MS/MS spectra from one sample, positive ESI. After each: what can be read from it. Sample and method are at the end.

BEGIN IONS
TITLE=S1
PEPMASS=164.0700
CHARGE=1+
82.0137 9
100.0242 35
105.0335 3
115.0865 6
118.0348 11
121.9580 3
123.0401 4
123.9546 2
131.0014 2
132.0491 1
136.0756 100 C8H10NO+ loss of CO
140.0705 3
141.0506 2
149.0121 4
164.0704 44 C9H10NO2+ (precursor)
END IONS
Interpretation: Ion formula C9H10NO2+; adduct and structure open. Another ion of the same compound would help confirm this. Elutes at 223 s.

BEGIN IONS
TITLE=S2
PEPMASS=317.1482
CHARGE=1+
81.0699 15 C6H9+
93.0700 15 C7H9+
95.0855 19 C7H11+
109.1011 15 C8H13+
115.0864 12 C5H11N2O+
119.0855 7 C9H11+ loss of C8H10N2O4
121.1012 14 C9H13+ loss of C8H8N2O4
123.1165 14 C9H15+ loss of C8H6N2O4
129.0546 66 C6H9O3+ loss of C11H12N2O
131.0859 12 C10H11+ loss of C7H10N2O4
133.1011 17 C10H13+ loss of C7H8N2O4
135.1165 12 C10H15+ loss of C7H6N2O4
147.1167 24 C11H15+ loss of C6H6N2O4
149.0961 13 C10H13O+ loss of C7H8N2O3
152.0706 8 C8H10NO2+ loss of C9H11NO2
159.1172 11 C12H15+ loss of C5H6N2O4
161.1324 18 C12H17+ loss of C5H4N2O4
175.1487 7 C13H19+ loss of C4H2N2O4
229.1332 100 C14H17N2O+ loss of C3H4O3
255.1490 13 C16H19N2O+ loss of CH2O3
257.1279 85 C15H17N2O2+ loss of C2H4O2
257.2259 57
271.1438 47 C16H19N2O2+ loss of CH2O2
285.1233 7 C16H17N2O3+ loss of CH4O
289.1538 49 C16H21N2O3+ loss of CO
299.1383 20 C17H19N2O3+ loss of H2O
299.2000 24
299.2361 17
END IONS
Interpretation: Likely formula C17H20N2O4 ([M+H]+, ion C17H21N2O4+). Elutes at 253 s.

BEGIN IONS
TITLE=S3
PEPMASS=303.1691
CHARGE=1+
124.0756 24 C7H10NO+ loss of C10H13NO2
138.0913 2
179.0939 1
180.1017 100 C10H14NO2+ loss of C7H9NO
229.1331 3
257.1280 38 C15H17N2O2+ loss of C2H6O
258.1312 1
285.1231 3
END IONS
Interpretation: Best ion formula, uncertain: C17H23N2O3+. Elutes at 245 s.

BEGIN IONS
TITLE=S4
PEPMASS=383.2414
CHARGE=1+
81.0700 8 C6H9+
95.0854 10 C7H11+
105.0701 9 C8H9+
107.0858 8 C8H11+
119.0855 11 C9H11+
124.0757 27
126.0219 10
133.1012 7 C10H13+
145.1006 10 C11H13+
147.1168 28 C11H15+
153.0909 9 C9H13O2+
157.1007 9 C12H13+
161.0957 9 C11H13O+
171.0804 8 C12H11O+
173.0959 8 C12H13O+
175.1116 8 C12H15O+
242.1016 8
251.1792 44 C19H23+ loss of C2H12O6
269.1897 100 C19H25O+ loss of C2H10O5
275.1800 8
281.1892 8 C20H25O+ loss of CH10O5
287.2002 18 C19H27O2+ loss of C2H8O4
293.1897 17 C21H25O+ loss of H10O5
299.2006 7 C20H27O2+ loss of CH8O4
311.1993 32 C21H27O2+ loss of H8O4
329.2108 71 C21H29O3+ loss of 3 H2O
347.2215 45 C21H31O4+ loss of 2 H2O
365.2310 12 C21H33O5+ loss of H2O
END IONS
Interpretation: Ion formula C21H35O6+; adduct and structure open. Class: Steroids and steroid derivatives. Elutes at 211 s.

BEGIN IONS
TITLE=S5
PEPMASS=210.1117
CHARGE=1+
95.0854 2
96.0807 2
122.0962 2
123.0232 1
123.0803 4 C8H11O+ loss of C3H5NO2
124.0756 100 C7H10NO+ loss of C4H6O2
135.0231 5
137.0959 2
140.1070 2
150.0908 1
153.0338 1
164.1070 19 C10H14NO+ loss of CH2O2
165.0910 8 C10H13O2+ loss of CH3NO
167.0940 3
168.1019 4 C9H14NO2+ loss of C2H2O
173.0387 2
192.1017 16 C11H14NO2+ loss of H2O
193.0861 1
210.1122 33 C11H16NO3+ (precursor)
END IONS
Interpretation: Ion formula C11H16NO3+; adduct and structure open. Elutes at 240 s.

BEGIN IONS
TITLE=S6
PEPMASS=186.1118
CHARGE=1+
68.0497 2
69.0700 3 C5H9+ loss of C4H7NO3
70.0287 2 C3H4NO+ loss of C6H12O2
72.0444 7 C3H6NO+ loss of C6H10O2
73.0649 3
84.0444 2 C4H6NO+ loss of C5H10O2
84.0807 8 C5H10N+ loss of C4H6O3
84.9597 2
86.0964 7 C5H12N+ loss of C4H4O3
112.1119 4
116.0702 2
122.0962 4
140.1069 100 C8H14NO+ loss of CH2O2
145.0078 6
162.9890 2
163.0181 12
186.1124 56 C9H16NO3+ (precursor)
END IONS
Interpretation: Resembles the [M+H]+ spectrum of 2-methyl-2-(piperidin-1-yl)propanoic acid (CC(C)(C(=O)O)N1CCCCC1, m/z 172.1332); the precursor differs by +O -H2. Likely C9H15NO3, observed as [M+H]+. The scaffold is a hypothesis. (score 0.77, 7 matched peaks). Elutes at 205 s.

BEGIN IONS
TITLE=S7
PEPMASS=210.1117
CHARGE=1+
84.9597 1
95.0854 4
96.0806 2
118.0499 2
122.0965 3
123.0232 5
123.0803 5 C8H11O+ loss of C3H5NO2
124.0757 100 C7H10NO+ loss of C4H6O2
133.0079 1
135.0232 14
135.0804 2
137.0956 2
140.1069 2
146.9739 2
147.0228 1
150.0916 2
153.0337 6
161.0393 2
164.1070 27 C10H14NO+ loss of CH2O2
165.0910 8 C10H13O2+ loss of CH3NO
167.0942 3
168.1018 5 C9H14NO2+ loss of C2H2O
169.9901 3
173.0388 7
191.0492 1
192.1017 22 C11H14NO2+ loss of H2O
193.0858 1
210.1123 36 C11H16NO3+ (precursor)
END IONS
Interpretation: Likely formula C11H15NO3 ([M+H]+, ion C11H16NO3+). Elutes at 226 s.

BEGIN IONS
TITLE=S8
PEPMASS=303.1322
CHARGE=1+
124.0757 13 C7H10NO+ loss of C9H9NO3
138.0912 2
148.0756 2
149.0793 2
180.1018 47 C10H14NO2+ loss of C6H5NO2
212.1073 2
214.1236 2
229.0966 1
229.1333 8 C14H17N2O+ loss of C2H2O3
240.1016 1
243.1126 12 C14H15N2O2+ loss of C2H4O2
257.1281 100 C15H17N2O2+ loss of CH2O2
258.1124 1
259.1445 2
285.1230 45 C16H17N2O3+ loss of H2O
303.1341 4 C16H19N2O4+ (precursor)
END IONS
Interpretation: Ion formula C16H19N2O4+; adduct and structure open. Elutes at 248 s.

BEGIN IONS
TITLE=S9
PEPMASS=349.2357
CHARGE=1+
81.0700 5 C6H9+
95.0855 10 C7H11+
107.0856 6 C8H11+
109.1012 5 C8H13+
121.1013 9 C9H13+
126.0219 11
131.0858 5 C10H11+
145.1011 7 C11H13+
147.1168 59 C11H15+
155.0855 5 C12H11+ loss of C9H22O4
157.1013 5 C12H13+ loss of C9H20O4
159.1166 5 C12H15+ loss of C9H18O4
171.1167 6 C13H15+ loss of C8H18O4
190.1252 7
243.2104 4 C18H27+ loss of C3H6O4
245.1897 6 C17H25O+ loss of C4H8O3
253.1951 40 C19H25+ loss of C2H8O4
265.1945 7 C20H25+ loss of CH8O4
271.2052 100 C19H27O+ loss of C2H6O3
277.1946 6 C21H25+ loss of H8O4
283.2048 5 C20H27O+ loss of CH6O3
289.2158 58 C19H29O2+ loss of C2H4O2
295.2038 13
301.2158 29 C20H29O2+ loss of CH4O2
313.2156 16 C21H29O2+ loss of 2 H2O
317.1488 5
331.2265 17 C21H31O3+ loss of H2O
349.2373 19 C21H33O4+ (precursor)
END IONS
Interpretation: Ion formula C21H33O4+; adduct and structure open. Elutes at 217 s.

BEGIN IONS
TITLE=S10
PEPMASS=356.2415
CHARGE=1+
60.0810 9 C3H10N+
81.0700 5 C6H9+
85.0284 66 C4H5O2+
86.0964 17 C5H12N+
91.0543 5 C7H7+
93.0696 6 C7H9+
95.0855 2
107.0851 6 C8H11+
121.1009 2
125.0596 4
126.0221 12
133.1010 2
135.1170 7 C10H15+
144.1017 4 C7H14NO2+
147.1165 2
149.1326 25 C11H17+
159.1168 4
177.1273 64 C12H17O+ loss of C7H17NO4
191.1429 4
195.1378 100 C12H19O2+ loss of C7H15NO3
213.1289 3
220.1692 5 C14H22NO+ loss of C5H12O4
226.1794 10 C13H24NO2+ loss of C6H10O3
238.1799 43 C14H24NO2+ loss of C5H10O3
279.1588 59 C16H23O4+ loss of C3H11NO
297.1694 34 C16H25O5+ loss of C3H9N
308.1843 2
356.2426 52 C19H34NO5+ (precursor)
END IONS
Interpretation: Level 3: CAR 12:2;O | C19H33NO5 | [M+H]+. Elutes at 244 s.

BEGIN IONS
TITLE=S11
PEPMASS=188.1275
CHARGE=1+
55.0545 2
71.0492 20 C4H7O+ loss of C5H11NO2
72.0808 100 C4H10N+ loss of C5H8O3
118.0862 68 C5H12NO2+ loss of C4H6O
142.1226 13 C8H16NO+ loss of CH2O2
164.9842 1
170.1172 1
END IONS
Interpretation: Likely formula C9H17NO3 ([M+H]+, ion C9H18NO3+). Class: Carboxylic acids and derivatives. Elutes at 221 s.
Possible structures for C9H17NO3 [M+H]+ (probability): 2-(butanoylamino)pentanoic acid, CCCC(=O)NC(CCC)C(=O)O (0.06) | 3-methyl-2-(2-methylpropanoylamino)butanoic acid, CC(C)C(=O)NC(C(=O)O)C(C)C (0.06) | Val-C4:0, CCCC(=O)NC(C(=O)O)C(C)C (in silico) (0.04) | something else (0.84)

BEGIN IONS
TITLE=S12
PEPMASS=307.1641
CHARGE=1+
95.0854 1
124.0757 4
126.0219 3
126.0913 6 C7H12NO+ loss of C9H11NO3
135.1166 1
136.0755 4 C8H10NO+ loss of C8H13NO3
138.0912 33 C8H12NO+ loss of C8H11NO3
146.0268 4
150.0544 2
152.0706 18 C8H10NO2+ loss of C8H13NO2
164.0705 100 C9H10NO2+ loss of C7H13NO2
170.0812 4
182.0811 25 C9H12NO3+ loss of C7H11NO
201.0942 4
228.1055 1
242.1207 1
288.1254 3
END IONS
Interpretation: Ion formula C16H23N2O4+; adduct and structure open. Elutes at 214 s.

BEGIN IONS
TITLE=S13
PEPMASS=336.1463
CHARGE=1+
81.0700 4 C6H9+
85.0648 6 C5H9O+
91.0542 5 C7H7+
93.0698 6 C7H9+
95.0491 5 C6H7O+
105.0698 5 C8H9+
107.0855 5 C8H11+
109.0647 6 C7H9O+
111.0804 4
126.0219 100 C2H8NO3S+
131.0017 5
131.0856 6 C10H11+
133.0645 5 C9H9O+
133.1011 41 C10H13+
135.0805 12 C9H11O+
146.0964 5 C10H12N+ loss of C4H14O6S
147.1168 19 C11H15+ loss of C3H11NO6S
149.0121 14
151.1118 20 C10H15O+ loss of C4H11NO5S
157.1013 6 C12H13+ loss of C2H13NO6S
165.1275 7 C11H17O+ loss of C3H9NO5S
169.1223 16 C10H17O2+ loss of C4H9NO4S
175.1115 23 C12H15O+ loss of C2H11NO5S
193.1223 34 C12H17O2+ loss of C2H9NO4S
211.1324 10 C12H19O3+ loss of C2H7NO3S
276.1259 5 C12H22NO4S+ loss of C2H4O2
318.1366 9 C14H24NO5S+ loss of H2O
336.1475 6 C14H26NO6S+ (precursor)
END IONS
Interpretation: Best ion formula, uncertain: C14H26NO6S+. Elutes at 198 s.

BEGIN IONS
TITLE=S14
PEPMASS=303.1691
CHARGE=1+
124.0756 25 C7H10NO+ loss of C10H13NO2
138.0913 2
179.0936 1
180.1017 100 C10H14NO2+ loss of C7H9NO
181.1051 1
257.1280 10 C15H17N2O2+ loss of C2H6O
258.1107 1
285.1225 1
END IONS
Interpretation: Best ion formula, uncertain: C17H23N2O3+. Elutes at 234 s.

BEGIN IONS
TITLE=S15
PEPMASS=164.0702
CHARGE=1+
82.0137 4
100.0242 23
105.0334 3
115.0865 3
118.0348 7
121.9579 2
123.0397 2
123.9546 2
136.0756 100 C8H10NO+ loss of CO
137.0792 1
140.0706 2
141.0507 1
149.0121 2
164.0704 43 C9H10NO2+ (precursor)
END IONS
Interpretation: Ion formula C9H10NO2+; adduct and structure open. Another ion of the same compound would help confirm this. Elutes at 203 s.

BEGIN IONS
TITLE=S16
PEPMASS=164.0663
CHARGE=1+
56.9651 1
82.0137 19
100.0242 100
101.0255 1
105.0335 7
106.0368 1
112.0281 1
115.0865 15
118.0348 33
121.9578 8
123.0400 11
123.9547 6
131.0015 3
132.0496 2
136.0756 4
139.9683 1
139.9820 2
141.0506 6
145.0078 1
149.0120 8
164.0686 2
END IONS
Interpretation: Unassigned. Elutes at 237 s.

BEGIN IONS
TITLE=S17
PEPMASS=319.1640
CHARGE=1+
81.0699 2
124.0757 54 C7H10NO+ loss of C10H13NO3
126.0219 12
133.1011 7 C10H13+ loss of C7H10N2O4
136.0757 2 C8H10NO+ loss of C9H13NO3
147.1166 3 C11H15+ loss of C6H8N2O4
150.0913 18 C9H12NO+ loss of C8H11NO3
151.1112 3 C10H15O+ loss of C7H8N2O3
152.0706 5 C8H10NO2+ loss of C9H13NO2
165.1273 2
166.0861 7 C9H12NO2+ loss of C8H11NO2
175.1117 3 C12H15O+ loss of C5H8N2O3
177.0789 3
178.0861 31 C10H12NO2+ loss of C7H11NO2
193.1222 2
194.0810 17 C10H12NO3+ loss of C7H11NO
194.1045 2
195.0889 47 C10H13NO3+•
196.0966 29 C10H14NO3+ loss of C7H9NO
231.1491 3 C14H19N2O+ loss of C3H4O3
247.1075 2 C13H15N2O3+ loss of C4H8O
259.1445 5 C15H19N2O2+ loss of C2H4O2
274.1432 6 C16H20NO3+ loss of CH3NO
284.1281 3 C17H18NO3+ loss of H2O + NH3
291.1700 10 C16H23N2O3+ loss of CO
301.1542 43 C17H21N2O3+ loss of H2O
302.1378 13 C17H20NO4+ loss of NH3
319.1649 100 C17H23N2O4+ (precursor)
END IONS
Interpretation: Ion formula C17H23N2O4+; adduct and structure open. Elutes at 214 s.

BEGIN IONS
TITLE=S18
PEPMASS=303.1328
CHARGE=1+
86.0963 4
124.0756 13 C7H10NO+ loss of C9H9NO3
131.0015 1
136.0756 1
143.1178 6
149.0122 3
150.0549 1
161.0712 2
180.1017 49 C10H14NO2+ loss of C6H5NO2
198.0915 2
212.1066 2
226.0860 10 C14H12NO2+ loss of C2H7NO2
228.0888 9
240.1016 4
241.1334 1
242.1034 2
243.1125 100 C14H15N2O2+ loss of C2H4O2
256.1161 4
257.1284 8 C15H17N2O2+ loss of CH2O2
262.0958 2
280.1058 3
285.1229 51 C16H17N2O3+ loss of H2O
303.1331 2 C16H19N2O4+ (precursor)
END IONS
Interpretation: Likely formula C16H18N2O4 ([M+H]+, ion C16H19N2O4+). Elutes at 199 s.
Possible structures for C16H18N2O4 [M+H]+ (probability): C=CC1=C(C)C(=O)NC1=CC1=C(C)C(CCC(=O)O)C(=O)N1 (0.11) | C=CC1=C(C)C(=CC2=C(C)C(CCC(=O)O)C(=O)N2)NC1=O (0.07) | something else (0.82)

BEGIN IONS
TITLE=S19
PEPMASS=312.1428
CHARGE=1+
69.0700 2
85.0283 1
95.0855 3
101.0231 1
109.1009 1
111.0807 1
121.1012 1
124.0757 100 C7H10NO+ loss of C8H12O5
126.0914 3
133.1012 2
137.0962 1
138.0911 17 C8H12NO+ loss of C7H10O5
159.1168 2
166.0863 38 C9H12NO2+ loss of C6H10O4
166.1222 1
184.0961 2
192.1025 1
194.1168 5 C11H16NO2+ loss of C4H6O4
206.1172 6 C12H16NO2+ loss of C3H6O4
222.1131 2
230.1172 3
234.1120 21 C13H16NO3+ loss of C2H6O3
248.1277 11 C14H18NO3+ loss of CH2O2 + H2O
252.1230 4
271.1509 8
276.1229 13 C15H18NO4+ loss of 2 H2O
294.1325 15 C15H20NO5+ loss of H2O
312.1449 8 C15H22NO6+ (precursor)
END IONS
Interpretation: Ion formula C15H22NO6+; adduct and structure open. Elutes at 232 s.

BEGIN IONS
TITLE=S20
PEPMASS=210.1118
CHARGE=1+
84.9597 1
95.0854 3
96.0807 2
118.0497 1
122.0965 1
123.0232 5
123.0803 5 C8H11O+ loss of C3H5NO2
124.0757 100 C7H10NO+ loss of C4H6O2
133.0076 2
135.0231 16
136.0268 1
137.0958 2
140.1068 2
146.9736 2
149.0384 1
150.0912 1
153.0338 6
161.0391 2
164.1070 35 C10H14NO+ loss of CH2O2
165.0911 7 C10H13O2+ loss of CH3NO
167.0941 2
168.1016 4 C9H14NO2+ loss of C2H2O
169.9897 3
173.0390 7
174.0421 1
191.0498 2
192.1017 28 C11H14NO2+ loss of H2O
210.1121 36 C11H16NO3+ (precursor)
END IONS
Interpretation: Likely formula C11H15NO3 ([M+H]+, ion C11H16NO3+). Elutes at 220 s.

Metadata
Species: Panthera pardus
Acquired on: Q Exactive
Sample: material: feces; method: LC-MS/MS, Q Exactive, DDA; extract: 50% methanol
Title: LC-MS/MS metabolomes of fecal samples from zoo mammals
Keywords: Feces
